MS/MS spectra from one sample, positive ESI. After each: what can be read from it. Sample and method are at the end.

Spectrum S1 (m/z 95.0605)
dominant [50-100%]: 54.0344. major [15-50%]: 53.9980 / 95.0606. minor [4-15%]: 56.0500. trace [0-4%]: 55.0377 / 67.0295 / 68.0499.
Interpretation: Ion formula C5H7N2+; adduct and structure open. Confidence 1.00. It comes off at 6.2 min.
Peaks: 95.0606: precursor; 56.0500: C3H6N+; 54.0344: C3H4N+

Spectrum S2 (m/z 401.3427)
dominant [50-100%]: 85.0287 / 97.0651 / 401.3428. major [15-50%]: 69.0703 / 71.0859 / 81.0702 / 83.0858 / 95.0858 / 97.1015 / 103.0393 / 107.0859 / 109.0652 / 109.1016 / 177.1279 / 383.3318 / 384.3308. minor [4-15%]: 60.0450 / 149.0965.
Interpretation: Ion formula C27H45O2+; adduct and structure open. Class: Steroids and steroid derivatives. Confidence 0.98. It comes off at 5.9 min.
Peaks: 401.3428: precursor; 383.3318: C27H43O+; 177.1279: C12H17O+; 149.0965: C10H13O+; 109.1016: C8H13+; 109.0652: C7H9O+; 107.0859: C8H11+; 97.1015: C7H13+; 97.0651: C6H9O+; 95.0858: C7H11+; 85.0287: C4H5O2+; 83.0858: C6H11+; 81.0702: C6H9+; 71.0859: C5H11+; 69.0703: C5H9+

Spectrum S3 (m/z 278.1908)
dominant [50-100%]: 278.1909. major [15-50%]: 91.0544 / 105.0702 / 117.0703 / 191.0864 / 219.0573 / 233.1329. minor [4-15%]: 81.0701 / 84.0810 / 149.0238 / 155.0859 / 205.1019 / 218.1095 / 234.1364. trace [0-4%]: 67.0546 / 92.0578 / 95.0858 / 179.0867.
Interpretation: [M+H]+, C20H23N, CN(C)CCC=C1c2ccccc2CCc2ccccc21, Amitriptyline [level 2] Regioisomers cannot be ruled out by MS2. Belongs to Benzenoids / Dibenzocycloheptenes. It comes off at 6.1 min.
Peaks: 278.1909: precursor; 233.1329: C18H17+; 218.1095: C17H14+•; 205.1019: C16H13+ (*C=C1c2ccccc2CCc2ccccc21); 191.0864: C15H11+; 179.0867: C14H11+; 155.0859: C12H11+; 117.0703: C9H9+; 105.0702: C8H9+; 91.0544: C7H7+ benzyl/tropylium; 84.0810: C5H10N+

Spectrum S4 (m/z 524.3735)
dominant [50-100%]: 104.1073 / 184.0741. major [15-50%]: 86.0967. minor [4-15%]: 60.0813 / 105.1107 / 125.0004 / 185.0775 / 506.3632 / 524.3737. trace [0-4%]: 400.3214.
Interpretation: lysophosphatidylcholine; LPC 18:0; C26H54NO7P; [M+H]+. Branching and the place of the chain on the backbone are not determined. It comes off at 5.9 min.
Peaks: 524.3737: precursor; 506.3632: C26H53NO6P+; 184.0741: C5H15NO4P+; 125.0004: C2H6O4P+; 104.1073: C5H14NO+; 86.0967: C5H12N+; 60.0813: C3H10N+

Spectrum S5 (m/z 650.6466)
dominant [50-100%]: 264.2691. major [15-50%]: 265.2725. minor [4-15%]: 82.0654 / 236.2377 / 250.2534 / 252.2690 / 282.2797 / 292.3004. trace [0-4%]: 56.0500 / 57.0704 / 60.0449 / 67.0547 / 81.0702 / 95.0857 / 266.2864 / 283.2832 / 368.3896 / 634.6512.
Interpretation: ceramide; Cer 18:1;O2/24:0; C42H83NO3; [M+H]+. Double-bond positions are not determined. It comes off at 6.2 min.
Peaks: 292.3004: C20H38N+; 282.2797: C18H36NO+; 264.2691: C18H34N+; 252.2690: C17H34N+; 250.2534: C17H32N+; 236.2377: C16H30N+; 82.0654: C5H8N+

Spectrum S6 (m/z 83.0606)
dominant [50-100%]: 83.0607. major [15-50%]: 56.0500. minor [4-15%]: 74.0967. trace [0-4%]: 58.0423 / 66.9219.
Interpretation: Likely formula C4H6N2 ([M+H]+, ion C4H7N2+). Class: Azoles. Confidence 0.98. It comes off at 5.8 min.
Peaks: 83.0607: precursor; 56.0500: C3H6N+
Ranked candidates for C4H6N2 [M+H]+: Fomepizole, Cc1cn[nH]c1: 0.22; 1-Methylimidazole, Cn1ccnc1: 0.11; 4-methylimidazole, Cc1cnc[nH]1: 0.04; not listed: 0.63

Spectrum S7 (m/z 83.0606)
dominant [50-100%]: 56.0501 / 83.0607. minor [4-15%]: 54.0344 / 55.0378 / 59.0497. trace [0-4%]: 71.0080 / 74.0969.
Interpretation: Likely formula C4H6N2 ([M+H]+, ion C4H7N2+). Confidence 0.97. It comes off at 6.0 min.
Peaks: 83.0607: precursor; 56.0501: C3H6N+; 54.0344: C3H4N+
Ranked candidates for C4H6N2 [M+H]+: Fomepizole, Cc1cn[nH]c1: 0.43; 4-methylimidazole, Cc1cnc[nH]1: 0.07; not listed: 0.50

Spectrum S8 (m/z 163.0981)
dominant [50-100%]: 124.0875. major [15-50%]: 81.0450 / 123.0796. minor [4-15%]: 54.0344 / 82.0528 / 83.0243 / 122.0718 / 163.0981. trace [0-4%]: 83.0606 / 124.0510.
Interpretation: Ion formula C8H11N4+; adduct and structure open. Confidence 0.94. It comes off at 6.0 min.
Peaks: 163.0981: precursor; 124.0875: C6H10N3+; 123.0796: C6H9N3+•; 122.0718: C6H8N3+; 81.0450: C4H5N2+; 54.0344: C3H4N+

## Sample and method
Source: Mus musculus
MS platform: Q-Exactive
Preparation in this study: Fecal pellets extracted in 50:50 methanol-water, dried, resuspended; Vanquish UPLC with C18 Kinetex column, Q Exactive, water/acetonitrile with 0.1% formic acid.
Material: feces
Title: assorted dataset
